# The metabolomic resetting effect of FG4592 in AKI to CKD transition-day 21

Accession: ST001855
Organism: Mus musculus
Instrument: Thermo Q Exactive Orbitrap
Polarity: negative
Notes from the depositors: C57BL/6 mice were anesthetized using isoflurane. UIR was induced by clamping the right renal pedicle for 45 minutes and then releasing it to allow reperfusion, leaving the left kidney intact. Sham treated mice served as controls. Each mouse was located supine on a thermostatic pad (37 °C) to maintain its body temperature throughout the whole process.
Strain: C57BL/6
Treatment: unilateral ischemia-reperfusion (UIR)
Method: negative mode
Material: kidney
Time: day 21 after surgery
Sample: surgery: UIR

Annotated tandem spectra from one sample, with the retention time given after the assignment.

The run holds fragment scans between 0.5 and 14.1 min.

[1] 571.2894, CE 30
large (over 50%): [152.9946 [C3H6O5P-]]
medium (15 to 50%): [255.2329 [C16H31O2-]]
small (up to 15%): [61.9866, 78.9574 [O3P-], 153.9982, 171.0058, 241.0117, 285.2735, 315.0505, 391.2353 [C23H36O3P-], 392.2379, 393.2363 [C19H38O6P-], 510.3560, 571.2908]
Call: Fragments are those of a lysophosphatidylinositol. Mass fits LPI 16:0, C25H49O12P, as [M-H]-. tR 13.0 min.

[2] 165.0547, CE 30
large (over 50%): [147.0439 [C9H7O2- (H2O lost)]]
medium (15 to 50%): [72.0076, 75.0072 [C2H3O3- (C7H6 lost)], 121.0281 [C7H5O2- (C2H4O lost)], 137.0231 [C7H5O3- (C2H4 lost)], 148.0472, 165.0546 [C9H9O3- precursor]]
small (up to 15%): [59.0121 [C2H3O2-], 93.0327 [C6H5O- (C3H4O2 lost)], 121.0641 [C8H9O- (CO2 lost)], 122.0596, 129.0179, 136.0151, 136.9980]
Call: The ion is C9H9O3-. tR 11.5 min.

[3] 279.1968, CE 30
large (over 50%): [59.0123 [C2H3O2-], 135.1167 [C10H15-], 153.0909, 179.1067 [C11H15O2-], 217.1958 [C16H25- (CH2O3 lost)], 261.1862 [C17H25O2- (H2O lost)], 279.1974]
medium (15 to 50%): [113.0959 [C7H13O-], 163.1480 [C12H19-], 189.1639 [C14H21- (C3H6O3 lost)], 235.2060 [C16H27O- (CO2 lost)]]
small (up to 15%): [99.0796, 121.0278, 232.9250]
Call: FA 17:3;O, C17H28O3, [M-H]- (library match). tR 13.0 min.

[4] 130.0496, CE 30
large (over 50%): [88.0388 [C3H6NO2- (C2H2O lost)]]
medium (15 to 50%): [61.9868, 71.0123 [C3H3O2- (C2H5NO lost)], 73.0278 [C3H5O2- (C2H3NO lost)], 85.0280 [C4H5O2- (CH3NO lost)], 86.0595 [C4H8NO- (CO2 lost)], 87.0437 [C4H7O2- (HNCO lost)], 101.0228 [C4H5O3- (CH3N lost)], 130.0496 [C5H8NO3- precursor]]
small (up to 15%): [59.0121 [C2H3O2- (C3H5NO lost)], 75.0069 [C2H3O3- (C3H5N lost)], 113.0229 [C5H5O3- (NH3 lost)], 113.9246, 115.9191]
Call: The ion is C5H8NO3-. tR 12.3 min.

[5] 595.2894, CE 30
large (over 50%): [152.9946 [C3H6O5P-], 279.2333 [C18H31O2-]]
medium (15 to 50%): [241.0117, 315.0492]
small (up to 15%): [78.9573 [O3P-], 126.0179, 127.0497, 130.0856, 171.0055, 223.0010, 259.0228, 280.2368, 283.2396 [C21H31-], 595.2899 [C27H48O12P- precursor]]
Call: Fragments are those of a lysophosphatidylinositol. Mass fits LPI 18:2, C27H49O12P, as [M-H]-. tR 12.8 min.

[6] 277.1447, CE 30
large (over 50%): [277.1451 [C16H21O4- precursor]]
medium (15 to 50%): [121.0281 [C7H5O2-], 233.1550 [C15H21O2- (CO2 lost)]]
small (up to 15%): [50.8982, 119.9291, 146.0811, 205.1592 [C14H21O- (C2O3 lost)], 231.9543, 234.0837]
Call: Ion C16H21O4-, likely [M-H]- of C16H22O4; structure open. Class: Benzene and substituted derivatives. tR 11.7 min.
Chance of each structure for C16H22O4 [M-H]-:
  Mono(2-ethylhexyl) terephthalate, CCCCC(CC)COC(=O)c1ccc(C(=O)O)cc1 0.07
  3-(2-ethylhexoxycarbonyl)benzoic acid, CCCCC(CC)COC(=O)c1cccc(C(=O)O)c1 0.05
  not listed 0.88

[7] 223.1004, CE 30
large (over 50%): [223.1005 [C9H19O4S- precursor]]
medium (15 to 50%): [96.9585 [HO4S-]]
small (up to 15%): [79.9561]
Call: Ion C9H19O4S-, likely [M-H]- of C9H20O4S; structure open. tR 11.4 min.
Chance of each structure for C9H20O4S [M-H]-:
  Monononyl sulfate, CCCCCCCCCOS(=O)(=O)O 0.11
  7-methyloctyl hydrogen sulfate, CC(C)CCCCCCOS(=O)(=O)O 0.03
  3-methyloctyl hydrogen sulfate, CCCCCC(C)CCOS(=O)(=O)O 0.03
  not listed 0.83

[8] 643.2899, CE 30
large (over 50%): [152.9946 [C3H6O5P-]]
medium (15 to 50%): [241.0118, 283.2434 [C21H31-], 315.0491, 327.2333 [C22H31O2-]]
small (up to 15%): [59.0123, 78.9573 [O3P-], 171.0052, 223.0009, 229.1960 [C17H25-], 259.0219, 328.2355, 333.0601, 643.2878 [C31H48O12P- precursor]]
Call: Fragments are those of a lysophosphatidylinositol. Mass fits LPI 22:6, C31H49O12P, as [M-H]-. tR 12.8 min.

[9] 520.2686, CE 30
large (over 50%): [152.9946 [C3H6O5P-]]
small (up to 15%): [78.9575 [O3P-], 96.9682 [H2O4P-], 116.9270, 153.9981, 171.0055, 433.2343 [C21H38O7P- (C3H5NO2 lost)]]
Call: C24H44NO9P, seen as [M-H]-: LPS 18:2. Belongs to lysophosphatidylserine. tR 12.8 min.

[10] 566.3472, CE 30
large (over 50%): [281.2489 [C18H33O2-]]
small (up to 15%): [152.9948, 168.0415, 224.0687, 242.0797, 282.2520, 506.3220 [C25H49NO7P- (C2H4O2 lost)]]
Call: [M+HCOO]- of LPC 18:1, C26H52NO7P (rule-based lipid annotation). tR 12.7 min.

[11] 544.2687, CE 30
large (over 50%): [152.9946 [C3H6O5P-]]
small (up to 15%): [61.9867, 78.9574 [O3P-], 96.9679, 153.9981, 171.0054, 255.2339, 256.2369, 257.2395, 258.2421, 457.2364]
Call: Lipid LPS 20:4 (C26H44NO9P, [M-H]-); chains and positions are not fixed. tR 12.8 min.

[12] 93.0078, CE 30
large (over 50%): [93.0080 [C4HN2O- precursor]]
medium (15 to 50%): [65.0129 [C3HN2- (CO lost)], 65.9970 [C3NO- (HCN lost)]]
small (up to 15%): [64.0049]
Call: Ion C4HN2O-, likely [M-H]- of C4H2N2O; structure open. tR 12.7 min.
Chance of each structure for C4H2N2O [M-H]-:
  2-(hydroxymethylidene)propanedinitrile, N#CC(C#N)=CO 0.32
  not listed 0.68

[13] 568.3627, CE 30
large (over 50%): [283.2648 [C18H35O2-]]
small (up to 15%): [152.9944, 168.0419, 224.0685, 242.0795, 282.2517, 284.2682, 391.2346, 508.3393 [C25H51NO7P- (C2H4O2 lost)]]
Call: Lipid: LPC 18:0 (C26H54NO7P, [M+HCOO]-). tR 12.6 min.

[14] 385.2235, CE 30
large (over 50%): [75.0071 [C2H3O3-], 85.0279 [C4H5O2-]]
medium (15 to 50%): [113.0230 [C5H5O3-], 385.2241 [C20H33O7- precursor]]
small (up to 15%): [57.0328 [C3H5O-], 59.0120 [C2H3O2-], 61.9866, 71.0119 [C3H3O2-], 95.0120 [C5H3O2-], 115.0025, 115.9190, 129.0181, 348.1337]
Call: Ion C20H33O7-, likely [M-H]- of C20H34O7; structure open. tR 11.5 min.

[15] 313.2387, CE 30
large (over 50%): [313.2390 [C18H33O4- precursor]]
medium (15 to 50%): [129.0905 [C7H13O2-], 183.1383 [C11H19O2-]]
small (up to 15%): [86.8793, 99.0800 [C6H11O-], 134.0455, 194.9541, 295.2289]
Call: The ion is C18H33O4-. Class: Fatty Acyls. tR 12.8 min.

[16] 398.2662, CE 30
large (over 50%): [114.0182 [C4H4NO3-], 283.2396 [C16H31N2O2-]]
medium (15 to 50%): [73.0391 [C2H5N2O-], 96.0076 [C4H2NO2-], 131.0447 [C4H7N2O3-], 398.2657 [C20H36N3O5- precursor]]
small (up to 15%): [61.9864, 70.0279 [C3H4NO-], 115.9184, 145.9876, 173.2050, 284.2424, 287.2836]
Call: The ion is C20H36N3O5-. Class: Carboxylic acids and derivatives. tR 12.4 min.

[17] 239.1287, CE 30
large (over 50%): [195.1384 [C12H19O2- (CO2 lost)]]
medium (15 to 50%): [154.0625]
small (up to 15%): [101.0594 [C5H9O2-], 109.0643, 111.0797, 114.9346, 116.9270, 142.9235, 155.0661, 167.1430 [C11H19O- (C2O3 lost)], 182.0583, 194.9056, 196.1417, 239.1290 [C13H19O4- precursor]]
Call: Ion C13H19O4-, likely [M-H]- of C13H20O4; structure open. tR 12.5 min.
Chance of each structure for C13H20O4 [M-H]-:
  CC(C)CC(=O)C1=C(O)C(CC(C)C)OC1=O 0.07
  CC(C)(C)C(=O)C1(O)OC(=O)C=C1C(C)(C)C (in silico) 0.07
  not listed 0.86

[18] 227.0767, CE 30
large (over 50%): [181.0712 [C6H13O6- (CH2O2 lost)]]
medium (15 to 50%): [130.9821 [H3O8- (C7H12 lost)], 183.1384]
small (up to 15%): [54.0067, 89.0229 [C3H5O3-], 158.9779, 165.1270, 181.1167, 183.1126, 183.1745, 208.1093, 209.1165]
Call: The ion is C7H15O8-. tR 11.4 min.

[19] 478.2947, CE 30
large (over 50%): [281.2491 [C18H33O2-]]
small (up to 15%): [61.9865, 66.0411, 70.0237, 78.9571, 116.9267, 128.0710, 140.0106, 196.0375, 214.0480, 267.7940, 281.2178, 282.2526, 415.0677]
Call: Lipid: LPE 18:1 (C23H46NO7P, [M-H]-). tR 11.8 min.

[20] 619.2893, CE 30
large (over 50%): [152.9946 [C3H6O5P-], 303.2333 [C20H31O2-]]
medium (15 to 50%): [241.0117, 315.0491]
small (up to 15%): [59.0122, 78.9573 [O3P-], 171.0053, 205.1956, 223.0009, 259.0225, 259.2433 [C19H31-], 304.2368, 333.0594, 619.2902 [C29H48O12P- precursor]]
Call: [M-H]- of LPI 20:4, C29H49O12P (rule-based lipid annotation). tR 12.8 min.
